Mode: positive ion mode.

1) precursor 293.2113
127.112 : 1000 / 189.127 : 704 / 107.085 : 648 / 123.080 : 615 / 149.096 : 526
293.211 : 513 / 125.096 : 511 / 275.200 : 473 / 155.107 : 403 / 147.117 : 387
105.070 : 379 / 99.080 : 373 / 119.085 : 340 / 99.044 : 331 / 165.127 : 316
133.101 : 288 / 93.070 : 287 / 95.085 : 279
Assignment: Ion formula C18H29O3+; adduct and structure open. Confidence 1.00. RT 221 s.
Fragment ions: 93.070 C7H9+ | 95.085 C7H11+ | 99.044 C5H7O2+ | 99.080 C6H11O+ | 105.070 C8H9+ | 107.085 C8H11+ | 119.085 C9H11+ | 123.080 C8H11O+ | 125.096 C8H13O+ | 127.112 C8H15O+ | 133.101 C10H13+ | 147.117 C11H15+ | 149.096 C10H13O+ | 155.107 C9H15O2+ | 165.127 C11H17O+ | 189.127 C13H17O+ | 275.200 C18H27O2+ (loss of H2O) | 293.211 C18H29O3+ precursor

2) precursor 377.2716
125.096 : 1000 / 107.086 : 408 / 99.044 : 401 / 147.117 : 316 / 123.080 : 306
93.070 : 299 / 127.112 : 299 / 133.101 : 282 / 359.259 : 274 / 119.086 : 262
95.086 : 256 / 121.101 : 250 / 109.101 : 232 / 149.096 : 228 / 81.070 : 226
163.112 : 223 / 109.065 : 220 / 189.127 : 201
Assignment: Formula C20H40O4S ([M+H]+), rings plus double bonds: 1. No structure assigned. RT 243 s.
Fragment ions: 81.070 C6H9+ | 93.070 C7H9+ | 95.086 C7H11+ | 99.044 C5H7O2+ | 107.086 C8H11+ | 109.065 C7H9O+ | 109.101 C8H13+ | 119.086 C9H11+ | 121.101 C9H13+ | 123.080 C8H11O+ | 125.096 C8H13O+ | 127.112 C8H15O+ | 133.101 C10H13+ | 147.117 C11H15+ | 149.096 C10H13O+ | 163.112 C11H15O+ | 189.127 C13H17O+

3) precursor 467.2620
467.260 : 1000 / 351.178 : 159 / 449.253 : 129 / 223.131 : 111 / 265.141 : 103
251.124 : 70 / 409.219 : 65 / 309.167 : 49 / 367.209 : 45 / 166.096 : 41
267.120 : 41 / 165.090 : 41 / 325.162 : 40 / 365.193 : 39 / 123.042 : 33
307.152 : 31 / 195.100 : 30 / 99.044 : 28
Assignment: C23H40NaO8+; most likely C23H40O8 as [M+Na]+. No structure assigned. Confidence 0.97. RT 223 s.
Fragment ions: 99.044 C5H7O2+ | 123.042 C5H8NaO2+ | 165.090 C8H14NaO2+ | 223.131 C11H20NaO3+ | 265.141 C13H22NaO4+ | 267.120 C12H20NaO5+ | 307.152 C15H24NaO5+ | 309.167 C15H26NaO5+ | 325.162 C15H26NaO6+ | 351.178 C17H28NaO6+ | 365.193 C18H30NaO6+ | 367.209 C18H32NaO6+ | 409.219 C20H34NaO7+ (loss of C3H6O) | 467.260 C23H40NaO8+ precursor

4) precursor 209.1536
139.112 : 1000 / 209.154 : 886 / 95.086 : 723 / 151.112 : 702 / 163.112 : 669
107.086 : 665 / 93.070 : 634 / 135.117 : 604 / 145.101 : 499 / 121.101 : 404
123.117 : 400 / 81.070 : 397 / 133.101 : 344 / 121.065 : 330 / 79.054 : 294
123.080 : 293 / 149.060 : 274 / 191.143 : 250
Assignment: Ion formula C13H21O2+; adduct and structure open. Confidence 1.00. RT 221 s.
Fragment ions: 79.054 C6H7+ | 81.070 C6H9+ | 93.070 C7H9+ | 95.086 C7H11+ | 107.086 C8H11+ | 121.065 C8H9O+ (loss of C5H12O) | 121.101 C9H13+ (loss of C4H8O2) | 123.080 C8H11O+ (loss of C5H10O) | 123.117 C9H15+ (loss of C4H6O2) | 133.101 C10H13+ (loss of C3H8O2) | 135.117 C10H15+ (loss of C3H6O2) | 139.112 C9H15O+ (loss of C4H6O) | 145.101 C11H13+ (loss of C2H8O2) | 151.112 C10H15O+ (loss of C3H6O) | 163.112 C11H15O+ (loss of C2H6O) | 191.143 C13H19O+ (loss of H2O) | 209.154 C13H21O2+ precursor

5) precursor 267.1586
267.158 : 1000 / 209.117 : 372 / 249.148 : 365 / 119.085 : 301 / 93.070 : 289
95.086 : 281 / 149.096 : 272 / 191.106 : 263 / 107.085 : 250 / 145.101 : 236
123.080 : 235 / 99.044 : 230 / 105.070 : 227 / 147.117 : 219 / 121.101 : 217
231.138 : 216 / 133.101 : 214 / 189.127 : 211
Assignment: Ion formula C15H23O4+; adduct and structure open. Confidence 1.00. RT 218 s.
Fragment ions: 93.070 C7H9+ | 95.086 C7H11+ | 99.044 C5H7O2+ | 105.070 C8H9+ | 107.085 C8H11+ | 119.085 C9H11+ | 121.101 C9H13+ | 123.080 C8H11O+ | 133.101 C10H13+ | 145.101 C11H13+ | 147.117 C11H15+ | 149.096 C10H13O+ | 189.127 C13H17O+ (loss of C2H6O3) | 191.106 C12H15O2+ (loss of C3H8O2) | 209.117 C12H17O3+ (loss of C3H6O) | 231.138 C15H19O2+ (loss of 2 H2O) | 249.148 C15H21O3+ (loss of H2O) | 267.158 C15H23O4+ precursor

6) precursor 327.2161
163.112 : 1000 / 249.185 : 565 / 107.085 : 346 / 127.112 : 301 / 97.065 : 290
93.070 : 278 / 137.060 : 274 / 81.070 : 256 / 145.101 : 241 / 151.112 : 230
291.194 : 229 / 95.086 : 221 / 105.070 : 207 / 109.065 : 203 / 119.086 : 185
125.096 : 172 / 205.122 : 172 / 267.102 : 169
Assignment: Ion formula C18H31O5+; adduct and structure open. Confidence 0.98. RT 243 s.
Fragment ions: 81.070 C6H9+ | 93.070 C7H9+ | 95.086 C7H11+ | 97.065 C6H9O+ | 105.070 C8H9+ | 107.085 C8H11+ | 109.065 C7H9O+ | 119.086 C9H11+ | 125.096 C8H13O+ | 127.112 C8H15O+ | 137.060 C8H9O2+ | 145.101 C11H13+ | 151.112 C10H15O+ | 163.112 C11H15O+ | 249.185 C16H25O2+ (loss of C2H6O3) | 291.194 C18H27O3+ (loss of 2 H2O)

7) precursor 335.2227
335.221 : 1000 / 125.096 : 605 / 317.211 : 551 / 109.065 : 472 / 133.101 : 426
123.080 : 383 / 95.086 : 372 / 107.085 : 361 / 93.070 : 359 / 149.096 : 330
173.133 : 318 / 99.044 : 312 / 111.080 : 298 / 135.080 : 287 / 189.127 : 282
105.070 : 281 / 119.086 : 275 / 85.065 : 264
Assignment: Ion formula C20H31O4+; adduct and structure open. Confidence 1.00. RT 223 s.
Fragment ions: 85.065 C5H9O+ | 93.070 C7H9+ | 95.086 C7H11+ | 99.044 C5H7O2+ | 105.070 C8H9+ | 107.085 C8H11+ | 109.065 C7H9O+ | 111.080 C7H11O+ | 119.086 C9H11+ | 123.080 C8H11O+ | 125.096 C8H13O+ | 133.101 C10H13+ | 135.080 C9H11O+ | 149.096 C10H13O+ | 173.133 C13H17+ | 189.127 C13H17O+ | 317.211 C20H29O3+ (loss of H2O) | 335.221 C20H31O4+ precursor

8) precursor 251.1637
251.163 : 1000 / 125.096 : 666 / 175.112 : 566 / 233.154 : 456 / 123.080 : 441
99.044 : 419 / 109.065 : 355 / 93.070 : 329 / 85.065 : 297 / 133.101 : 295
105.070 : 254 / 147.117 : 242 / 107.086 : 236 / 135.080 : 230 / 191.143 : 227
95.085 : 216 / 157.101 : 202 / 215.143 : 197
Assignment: Level 3: related to the [M+H-2H2O]+ ion of Dihydroartemisinin, CC1CCC2C(C)C(O)OC3OC4(C)CCC1C32OO4, with +H2 (+2.0157 Da). That gives C15H23O3+. Suggests two more hydrogens (a reduced form). The scaffold is a hypothesis. RT 238 s.
Fragment ions: 85.065 C5H9O+ | 93.070 C7H9+ | 95.085 C7H11+ | 105.070 C8H9+ | 107.086 C8H11+ | 109.065 C7H9O+ | 123.080 C8H11O+ | 125.096 C8H13O+ | 133.101 C10H13+ | 135.080 C9H11O+ | 147.117 C11H15+ | 157.101 C12H13+ (loss of C3H10O3) | 175.112 C12H15O+ (loss of C3H8O2) | 191.143 C13H19O+ (loss of C2H4O2) | 215.143 C15H19O+ (loss of 2 H2O) | 233.154 C15H21O2+ (loss of H2O) | 251.163 C15H23O3+ precursor

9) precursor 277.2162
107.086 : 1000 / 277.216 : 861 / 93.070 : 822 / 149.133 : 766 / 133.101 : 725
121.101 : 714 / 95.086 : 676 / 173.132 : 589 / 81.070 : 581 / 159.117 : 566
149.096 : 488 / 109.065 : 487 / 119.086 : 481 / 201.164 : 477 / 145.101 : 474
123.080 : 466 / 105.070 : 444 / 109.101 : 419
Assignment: Ion formula C18H29O2+; adduct and structure open. Confidence 1.00. RT 235 s.
Fragment ions: 81.070 C6H9+ | 93.070 C7H9+ | 95.086 C7H11+ | 105.070 C8H9+ | 107.086 C8H11+ | 109.065 C7H9O+ | 109.101 C8H13+ | 119.086 C9H11+ | 121.101 C9H13+ | 123.080 C8H11O+ | 133.101 C10H13+ | 145.101 C11H13+ | 149.096 C10H13O+ | 149.133 C11H17+ | 159.117 C12H15+ | 173.132 C13H17+ | 201.164 C15H21+ (loss of C3H8O2) | 277.216 C18H29O2+ precursor

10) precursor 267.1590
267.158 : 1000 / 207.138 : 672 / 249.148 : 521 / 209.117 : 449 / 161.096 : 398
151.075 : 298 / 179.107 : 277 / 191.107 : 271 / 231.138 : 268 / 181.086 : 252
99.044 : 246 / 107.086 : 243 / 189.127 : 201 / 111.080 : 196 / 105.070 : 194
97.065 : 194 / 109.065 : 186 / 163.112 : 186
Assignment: Ion formula C15H23O4+; adduct and structure open. Confidence 1.00. RT 224 s.
Fragment ions: 97.065 C6H9O+ | 99.044 C5H7O2+ | 105.070 C8H9+ | 107.086 C8H11+ | 109.065 C7H9O+ | 111.080 C7H11O+ | 151.075 C9H11O2+ | 161.096 C11H13O+ | 163.112 C11H15O+ | 179.107 C11H15O2+ (loss of C4H8O2) | 181.086 C10H13O3+ (loss of C5H10O) | 189.127 C13H17O+ (loss of C2H6O3) | 191.107 C12H15O2+ (loss of C3H8O2) | 207.138 C13H19O2+ (loss of C2H4O2) | 209.117 C12H17O3+ (loss of C3H6O) | 231.138 C15H19O2+ (loss of 2 H2O) | 249.148 C15H21O3+ (loss of H2O) | 267.158 C15H23O4+ precursor

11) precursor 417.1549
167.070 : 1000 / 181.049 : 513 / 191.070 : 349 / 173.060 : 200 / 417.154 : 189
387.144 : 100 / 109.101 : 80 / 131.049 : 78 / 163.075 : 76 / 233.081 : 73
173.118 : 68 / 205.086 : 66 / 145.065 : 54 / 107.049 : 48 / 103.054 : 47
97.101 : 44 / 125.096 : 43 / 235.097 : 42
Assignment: Ion formula C22H25O8+; adduct and structure open. Confidence 0.97. RT 236 s.
Fragment ions: 97.101 C7H13+ | 103.054 C8H7+ | 107.049 C7H7O+ | 109.101 C8H13+ | 125.096 C8H13O+ | 131.049 C9H7O+ | 145.065 C10H9O+ | 163.075 C10H11O2+ | 167.070 C9H11O3+ | 173.060 C11H9O2+ | 173.118 C9H17O3+ | 181.049 C9H9O4+ | 191.070 C11H11O3+ | 205.086 C12H13O3+ | 233.081 C13H13O4+ | 235.097 C13H15O4+ | 387.144 C21H23O7+ (loss of CH2O) | 417.154 C22H25O8+ precursor

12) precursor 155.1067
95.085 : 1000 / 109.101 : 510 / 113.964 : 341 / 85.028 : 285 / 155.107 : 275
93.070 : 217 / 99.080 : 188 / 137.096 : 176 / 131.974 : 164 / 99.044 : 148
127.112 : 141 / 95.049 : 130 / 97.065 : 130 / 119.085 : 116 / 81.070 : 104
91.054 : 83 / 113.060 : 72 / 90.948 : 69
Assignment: C9H15O2+; most likely C9H14O2 as [M+H]+. No structure assigned. Confidence 0.92. RT 226 s.
Fragment ions: 81.070 C6H9+ (loss of C3H6O2) | 85.028 C4H5O2+ (loss of C5H10) | 91.054 C7H7+ (loss of C2H8O2) | 93.070 C7H9+ (loss of C2H6O2) | 95.049 C6H7O+ (loss of C3H8O) | 95.085 C7H11+ (loss of C2H4O2) | 97.065 C6H9O+ (loss of C3H6O) | 99.044 C5H7O2+ (loss of C4H8) | 99.080 C6H11O+ (loss of C3H4O) | 109.101 C8H13+ (loss of CH2O2) | 113.060 C6H9O2+ (loss of C3H6) | 119.085 C9H11+ (loss of 2 H2O) | 127.112 C8H15O+ (loss of CO) | 137.096 C9H13O+ (loss of H2O) | 155.107 C9H15O2+ precursor
Ranked candidates for C9H14O2 [M+H]+: 5-pent-1-enyloxolan-2-one, CCCC=CC1CCC(=O)O1: 0.14 | 5-(3-methylbut-1-enyl)oxolan-2-one, CC(C)C=CC1CCC(=O)O1: 0.04 | something else: 0.82

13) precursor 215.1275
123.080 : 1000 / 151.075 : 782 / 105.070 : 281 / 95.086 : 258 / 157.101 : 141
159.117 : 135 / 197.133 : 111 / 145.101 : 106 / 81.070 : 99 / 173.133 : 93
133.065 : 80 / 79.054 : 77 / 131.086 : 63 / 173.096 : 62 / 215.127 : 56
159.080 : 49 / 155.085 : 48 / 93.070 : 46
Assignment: Ion formula C11H19O4+; adduct and structure open. Possibly formed in the source. Confidence 1.00. RT 227 s.
Fragment ions: 79.054 C6H7+ | 81.070 C6H9+ | 93.070 C7H9+ | 95.086 C7H11+ | 105.070 C8H9+ | 123.080 C8H11O+ (loss of C3H8O3) | 131.086 C10H11+ (loss of CH8O4) | 133.065 C9H9O+ (loss of C2H10O3) | 151.075 C9H11O2+ (loss of C2H8O2) | 215.127 C11H19O4+ precursor

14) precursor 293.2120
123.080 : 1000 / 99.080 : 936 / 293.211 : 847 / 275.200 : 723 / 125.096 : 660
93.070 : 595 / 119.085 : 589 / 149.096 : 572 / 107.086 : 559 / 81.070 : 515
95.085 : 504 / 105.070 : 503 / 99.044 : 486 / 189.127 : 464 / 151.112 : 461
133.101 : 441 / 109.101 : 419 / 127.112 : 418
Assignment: Ion formula C18H29O3+; adduct and structure open. Likely class: Fatty Acyls. Confidence 1.00. RT 233 s.
Fragment ions: 81.070 C6H9+ | 93.070 C7H9+ | 95.085 C7H11+ | 99.044 C5H7O2+ | 99.080 C6H11O+ | 105.070 C8H9+ | 107.086 C8H11+ | 109.101 C8H13+ | 119.085 C9H11+ | 123.080 C8H11O+ | 125.096 C8H13O+ | 127.112 C8H15O+ | 133.101 C10H13+ | 149.096 C10H13O+ | 151.112 C10H15O+ | 189.127 C13H17O+ | 275.200 C18H27O2+ (loss of H2O) | 293.211 C18H29O3+ precursor

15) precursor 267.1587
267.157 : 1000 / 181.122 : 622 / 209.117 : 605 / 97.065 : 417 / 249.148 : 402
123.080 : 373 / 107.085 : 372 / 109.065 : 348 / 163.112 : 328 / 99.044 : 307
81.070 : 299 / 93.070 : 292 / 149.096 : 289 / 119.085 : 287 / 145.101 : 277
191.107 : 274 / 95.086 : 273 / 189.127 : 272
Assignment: Ion formula C15H23O4+; adduct and structure open. Confidence 1.00. RT 230 s.
Fragment ions: 81.070 C6H9+ | 93.070 C7H9+ | 95.086 C7H11+ | 97.065 C6H9O+ | 99.044 C5H7O2+ | 107.085 C8H11+ | 109.065 C7H9O+ | 119.085 C9H11+ | 123.080 C8H11O+ | 145.101 C11H13+ | 149.096 C10H13O+ | 163.112 C11H15O+ | 181.122 C11H17O2+ (loss of C4H6O2) | 189.127 C13H17O+ (loss of C2H6O3) | 191.107 C12H15O2+ (loss of C3H8O2) | 209.117 C12H17O3+ (loss of C3H6O) | 249.148 C15H21O3+ (loss of H2O) | 267.157 C15H23O4+ precursor

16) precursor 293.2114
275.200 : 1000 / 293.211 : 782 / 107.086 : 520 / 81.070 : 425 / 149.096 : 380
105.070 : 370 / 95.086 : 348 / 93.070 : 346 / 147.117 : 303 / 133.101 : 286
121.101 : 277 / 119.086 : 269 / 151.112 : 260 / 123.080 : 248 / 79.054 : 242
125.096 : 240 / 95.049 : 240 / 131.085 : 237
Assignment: Ion formula C18H29O3+; adduct and structure open. Likely class: Fatty Acyls. Confidence 1.00. RT 239 s.
Fragment ions: 79.054 C6H7+ | 81.070 C6H9+ | 93.070 C7H9+ | 95.049 C6H7O+ | 95.086 C7H11+ | 105.070 C8H9+ | 107.086 C8H11+ | 119.086 C9H11+ | 121.101 C9H13+ | 123.080 C8H11O+ | 125.096 C8H13O+ | 131.085 C10H11+ | 133.101 C10H13+ | 147.117 C11H15+ | 149.096 C10H13O+ | 151.112 C10H15O+ | 275.200 C18H27O2+ (loss of H2O) | 293.211 C18H29O3+ precursor

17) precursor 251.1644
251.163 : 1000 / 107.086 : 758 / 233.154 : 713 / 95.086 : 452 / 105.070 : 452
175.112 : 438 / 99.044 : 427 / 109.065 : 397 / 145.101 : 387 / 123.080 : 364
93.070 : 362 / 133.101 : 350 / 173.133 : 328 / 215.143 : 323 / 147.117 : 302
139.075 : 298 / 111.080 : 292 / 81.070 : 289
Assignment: C15H23O3+; most likely C15H22O3 as [M+H]+. No structure assigned. Confidence 0.82. RT 226 s.
Fragment ions: 81.070 C6H9+ | 93.070 C7H9+ | 95.086 C7H11+ | 99.044 C5H7O2+ | 105.070 C8H9+ | 107.086 C8H11+ | 109.065 C7H9O+ | 111.080 C7H11O+ | 123.080 C8H11O+ | 133.101 C10H13+ | 139.075 C8H11O2+ | 145.101 C11H13+ | 147.117 C11H15+ | 173.133 C13H17+ (loss of C2H6O3) | 175.112 C12H15O+ (loss of C3H8O2) | 215.143 C15H19O+ (loss of 2 H2O) | 233.154 C15H21O2+ (loss of H2O) | 251.163 C15H23O3+ precursor

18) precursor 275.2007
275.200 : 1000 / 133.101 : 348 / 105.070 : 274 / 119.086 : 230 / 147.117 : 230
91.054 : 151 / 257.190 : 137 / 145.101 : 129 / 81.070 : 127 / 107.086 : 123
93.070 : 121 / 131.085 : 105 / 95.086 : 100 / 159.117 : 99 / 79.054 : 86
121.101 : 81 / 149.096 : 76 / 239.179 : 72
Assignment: Ion formula C18H27O2+; adduct and structure open. Likely class: Fatty Acyls. Confidence 1.00. RT 237 s.
Fragment ions: 79.054 C6H7+ | 81.070 C6H9+ | 91.054 C7H7+ | 93.070 C7H9+ | 95.086 C7H11+ | 105.070 C8H9+ | 107.086 C8H11+ | 119.086 C9H11+ | 121.101 C9H13+ | 131.085 C10H11+ | 133.101 C10H13+ | 145.101 C11H13+ | 147.117 C11H15+ | 149.096 C10H13O+ | 159.117 C12H15+ | 239.179 C18H23+ (loss of 2 H2O) | 257.190 C18H25O+ (loss of H2O) | 275.200 C18H27O2+ precursor

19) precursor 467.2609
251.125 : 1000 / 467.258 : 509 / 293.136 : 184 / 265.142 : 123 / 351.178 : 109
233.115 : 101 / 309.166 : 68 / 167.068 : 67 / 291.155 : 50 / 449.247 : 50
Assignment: Best formula C21H34N6O6 as [M+H]+; not identified further. RT 239 s.
Fragment ions: 233.115 C10H13N6O+ | 251.125 C10H15N6O2+ | 265.142 C11H17N6O2+ | 293.136 C12H17N6O3+ | 309.166 C13H21N6O3+ | 351.178 C15H23N6O4+ | 467.258 C21H35N6O6+ precursor

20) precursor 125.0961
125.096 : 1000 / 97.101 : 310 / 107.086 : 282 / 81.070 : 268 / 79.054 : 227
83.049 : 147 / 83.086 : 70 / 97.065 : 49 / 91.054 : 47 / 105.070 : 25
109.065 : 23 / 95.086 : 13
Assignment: Ion formula C8H13O+; adduct and structure open. Confidence 1.00. Possibly an in-source product of scan 16. RT 239 s.
Fragment ions: 79.054 C6H7+ (loss of C2H6O) | 81.070 C6H9+ (loss of C2H4O) | 83.049 C5H7O+ (loss of C3H6) | 83.086 C6H11+ (loss of C2H2O) | 91.054 C7H7+ (loss of CH6O) | 95.086 C7H11+ (loss of CH2O) | 97.065 C6H9O+ (loss of C2H4) | 97.101 C7H13+ (loss of CO) | 107.086 C8H11+ (loss of H2O) | 109.065 C7H9O+ (loss of CH4) | 125.096 C8H13O+ precursor

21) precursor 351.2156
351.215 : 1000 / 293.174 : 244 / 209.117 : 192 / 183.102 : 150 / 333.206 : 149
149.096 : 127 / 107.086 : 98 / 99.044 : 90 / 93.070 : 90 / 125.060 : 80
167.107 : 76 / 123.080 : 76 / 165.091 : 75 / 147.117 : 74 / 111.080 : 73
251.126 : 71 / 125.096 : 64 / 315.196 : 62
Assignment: Ion formula C20H31O5+; adduct and structure open. Confidence 1.00. RT 235 s.
Fragment ions: 93.070 C7H9+ | 99.044 C5H7O2+ | 107.086 C8H11+ | 111.080 C7H11O+ | 123.080 C8H11O+ | 125.060 C7H9O2+ | 125.096 C8H13O+ | 147.117 C11H15+ | 149.096 C10H13O+ | 165.091 C10H13O2+ | 167.107 C10H15O2+ | 183.102 C10H15O3+ | 209.117 C12H17O3+ | 293.174 C17H25O4+ (loss of C3H6O) | 315.196 C20H27O3+ (loss of 2 H2O) | 333.206 C20H29O4+ (loss of H2O) | 351.215 C20H31O5+ precursor

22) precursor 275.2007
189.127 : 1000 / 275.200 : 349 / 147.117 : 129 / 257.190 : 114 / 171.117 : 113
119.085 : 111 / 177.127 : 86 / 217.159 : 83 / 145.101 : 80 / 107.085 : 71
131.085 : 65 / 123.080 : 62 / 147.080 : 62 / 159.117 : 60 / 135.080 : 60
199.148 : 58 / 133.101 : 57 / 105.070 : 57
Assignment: Ion formula C18H27O2+; adduct and structure open. Confidence 1.00. RT 229 s.
Fragment ions: 105.070 C8H9+ | 107.085 C8H11+ | 119.085 C9H11+ | 123.080 C8H11O+ | 131.085 C10H11+ | 133.101 C10H13+ | 135.080 C9H11O+ | 145.101 C11H13+ | 147.080 C10H11O+ | 147.117 C11H15+ | 159.117 C12H15+ | 171.117 C13H15+ | 177.127 C12H17O+ (loss of C6H10O) | 189.127 C13H17O+ (loss of C5H10O) | 199.148 C15H19+ (loss of C3H8O2) | 217.159 C15H21O+ (loss of C3H6O) | 257.190 C18H25O+ (loss of H2O) | 275.200 C18H27O2+ precursor

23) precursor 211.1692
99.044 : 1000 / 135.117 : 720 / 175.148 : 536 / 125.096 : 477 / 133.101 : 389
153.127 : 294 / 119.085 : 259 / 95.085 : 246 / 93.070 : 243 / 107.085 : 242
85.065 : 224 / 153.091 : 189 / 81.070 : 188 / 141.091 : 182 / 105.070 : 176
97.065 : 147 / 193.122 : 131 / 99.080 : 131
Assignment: C13H23O2+; most likely C13H22O2 as [M+H]+. No structure assigned. Confidence 0.98. RT 237 s.
Fragment ions: 81.070 C6H9+ | 85.065 C5H9O+ | 93.070 C7H9+ | 95.085 C7H11+ | 97.065 C6H9O+ | 99.044 C5H7O2+ | 99.080 C6H11O+ | 105.070 C8H9+ | 107.085 C8H11+ | 125.096 C8H13O+ (loss of C5H10O) | 133.101 C10H13+ (loss of C3H10O2) | 135.117 C10H15+ (loss of C3H8O2) | 141.091 C8H13O2+ (loss of C5H10) | 153.091 C9H13O2+ (loss of C4H10) | 153.127 C10H17O+ (loss of C3H6O) | 175.148 C13H19+ (loss of 2 H2O)

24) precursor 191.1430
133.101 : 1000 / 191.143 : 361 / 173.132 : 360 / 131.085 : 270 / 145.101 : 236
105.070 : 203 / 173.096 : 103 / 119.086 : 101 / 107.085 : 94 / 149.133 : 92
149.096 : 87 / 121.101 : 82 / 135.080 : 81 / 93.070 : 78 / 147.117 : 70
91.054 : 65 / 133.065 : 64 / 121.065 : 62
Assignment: Ion formula C13H19O+; adduct and structure open. Confidence 1.00. RT 222 s.
Fragment ions: 91.054 C7H7+ | 93.070 C7H9+ (loss of C6H10O) | 105.070 C8H9+ (loss of C5H10O) | 107.085 C8H11+ (loss of C5H8O) | 119.086 C9H11+ (loss of C4H8O) | 121.065 C8H9O+ (loss of C5H10) | 121.101 C9H13+ (loss of C4H6O) | 131.085 C10H11+ (loss of C3H8O) | 133.065 C9H9O+ (loss of C4H10) | 133.101 C10H13+ (loss of C3H6O) | 135.080 C9H11O+ (loss of C4H8) | 145.101 C11H13+ (loss of C2H6O) | 147.117 C11H15+ (loss of C2H4O) | 149.096 C10H13O+ (loss of C3H6) | 149.133 C11H17+ (loss of C2H2O) | 173.132 C13H17+ (loss of H2O) | 191.143 C13H19O+ precursor

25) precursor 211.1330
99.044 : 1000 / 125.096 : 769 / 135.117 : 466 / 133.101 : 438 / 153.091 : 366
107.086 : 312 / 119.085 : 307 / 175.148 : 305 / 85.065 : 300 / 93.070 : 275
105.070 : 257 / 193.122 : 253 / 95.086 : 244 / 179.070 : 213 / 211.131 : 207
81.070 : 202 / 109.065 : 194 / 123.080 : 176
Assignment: Ion formula C12H19O3+; adduct and structure open. Confidence 1.00. RT 238 s.
Fragment ions: 81.070 C6H9+ | 85.065 C5H9O+ | 93.070 C7H9+ | 95.086 C7H11+ | 99.044 C5H7O2+ | 105.070 C8H9+ | 107.086 C8H11+ | 109.065 C7H9O+ | 119.085 C9H11+ (loss of C3H8O3) | 123.080 C8H11O+ (loss of C4H8O2) | 125.096 C8H13O+ (loss of C4H6O2) | 133.101 C10H13+ (loss of C2H6O3) | 135.117 C10H15+ (loss of C2H4O3) | 153.091 C9H13O2+ (loss of C3H6O) | 193.122 C12H17O2+ (loss of H2O) | 211.131 C12H19O3+ precursor

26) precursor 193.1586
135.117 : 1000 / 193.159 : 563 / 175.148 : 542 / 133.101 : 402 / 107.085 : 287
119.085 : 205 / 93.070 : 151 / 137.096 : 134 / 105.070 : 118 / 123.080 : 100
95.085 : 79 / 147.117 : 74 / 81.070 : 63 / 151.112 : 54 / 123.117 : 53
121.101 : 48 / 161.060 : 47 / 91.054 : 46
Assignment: Ion formula C13H21O+; adduct and structure open. Confidence 1.00. RT 232 s.
Fragment ions: 81.070 C6H9+ | 91.054 C7H7+ | 93.070 C7H9+ | 95.085 C7H11+ (loss of C6H10O) | 105.070 C8H9+ (loss of C5H12O) | 107.085 C8H11+ (loss of C5H10O) | 119.085 C9H11+ (loss of C4H10O) | 121.101 C9H13+ (loss of C4H8O) | 123.080 C8H11O+ (loss of C5H10) | 123.117 C9H15+ (loss of C4H6O) | 133.101 C10H13+ (loss of C3H8O) | 135.117 C10H15+ (loss of C3H6O) | 137.096 C9H13O+ (loss of C4H8) | 147.117 C11H15+ (loss of C2H6O) | 151.112 C10H15O+ (loss of C3H6) | 175.148 C13H19+ (loss of H2O) | 193.159 C13H21O+ precursor

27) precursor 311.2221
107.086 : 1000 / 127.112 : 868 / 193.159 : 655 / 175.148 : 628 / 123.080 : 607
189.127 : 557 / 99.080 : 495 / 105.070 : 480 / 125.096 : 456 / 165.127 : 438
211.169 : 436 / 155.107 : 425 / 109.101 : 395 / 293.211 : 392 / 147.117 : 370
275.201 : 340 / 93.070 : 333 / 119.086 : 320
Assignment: Ion formula C18H31O4+; adduct and structure open. Confidence 1.00. RT 222 s.
Fragment ions: 93.070 C7H9+ | 99.080 C6H11O+ | 105.070 C8H9+ | 107.086 C8H11+ | 109.101 C8H13+ | 119.086 C9H11+ | 123.080 C8H11O+ | 125.096 C8H13O+ | 127.112 C8H15O+ | 147.117 C11H15+ | 155.107 C9H15O2+ | 165.127 C11H17O+ | 175.148 C13H19+ | 193.159 C13H21O+ | 211.169 C13H23O2+ | 275.201 C18H27O2+ (loss of 2 H2O) | 293.211 C18H29O3+ (loss of H2O)

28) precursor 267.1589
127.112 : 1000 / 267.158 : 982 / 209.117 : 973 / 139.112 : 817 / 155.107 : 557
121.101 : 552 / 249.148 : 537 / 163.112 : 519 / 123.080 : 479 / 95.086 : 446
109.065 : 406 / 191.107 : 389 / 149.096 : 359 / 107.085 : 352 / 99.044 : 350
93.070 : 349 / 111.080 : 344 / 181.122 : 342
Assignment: Ion formula C15H23O4+; adduct and structure open. Confidence 1.00. RT 242 s.
Fragment ions: 93.070 C7H9+ | 95.086 C7H11+ | 99.044 C5H7O2+ | 107.085 C8H11+ | 109.065 C7H9O+ | 111.080 C7H11O+ | 121.101 C9H13+ | 123.080 C8H11O+ | 127.112 C8H15O+ | 139.112 C9H15O+ | 149.096 C10H13O+ | 155.107 C9H15O2+ | 163.112 C11H15O+ | 181.122 C11H17O2+ (loss of C4H6O2) | 191.107 C12H15O2+ (loss of C3H8O2) | 209.117 C12H17O3+ (loss of C3H6O) | 249.148 C15H21O3+ (loss of H2O) | 267.158 C15H23O4+ precursor

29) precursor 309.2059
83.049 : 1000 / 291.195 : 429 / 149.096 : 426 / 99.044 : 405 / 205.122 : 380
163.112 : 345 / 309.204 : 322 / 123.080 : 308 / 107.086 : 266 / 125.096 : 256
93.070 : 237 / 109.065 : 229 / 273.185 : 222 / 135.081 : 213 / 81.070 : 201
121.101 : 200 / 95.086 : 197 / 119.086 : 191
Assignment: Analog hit: FA 18:3;O2 | [M+H-H2O]+ | delta +15.9949 | +O. Ion formula C18H29O4+. The formula is firmer than the structure. RT 233 s.
Fragment ions: 81.070 C6H9+ | 83.049 C5H7O+ | 93.070 C7H9+ | 95.086 C7H11+ | 99.044 C5H7O2+ | 107.086 C8H11+ | 109.065 C7H9O+ | 119.086 C9H11+ | 121.101 C9H13+ | 123.080 C8H11O+ | 125.096 C8H13O+ | 135.081 C9H11O+ | 149.096 C10H13O+ | 163.112 C11H15O+ | 205.122 C13H17O2+ | 291.195 C18H27O3+ (loss of H2O) | 309.204 C18H29O4+ precursor

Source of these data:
Species named by the depositors: Homo sapiens
Mass spectrometer: Q Exactive
Sample: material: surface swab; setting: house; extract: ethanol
Study: Homechem LCMS data
Repository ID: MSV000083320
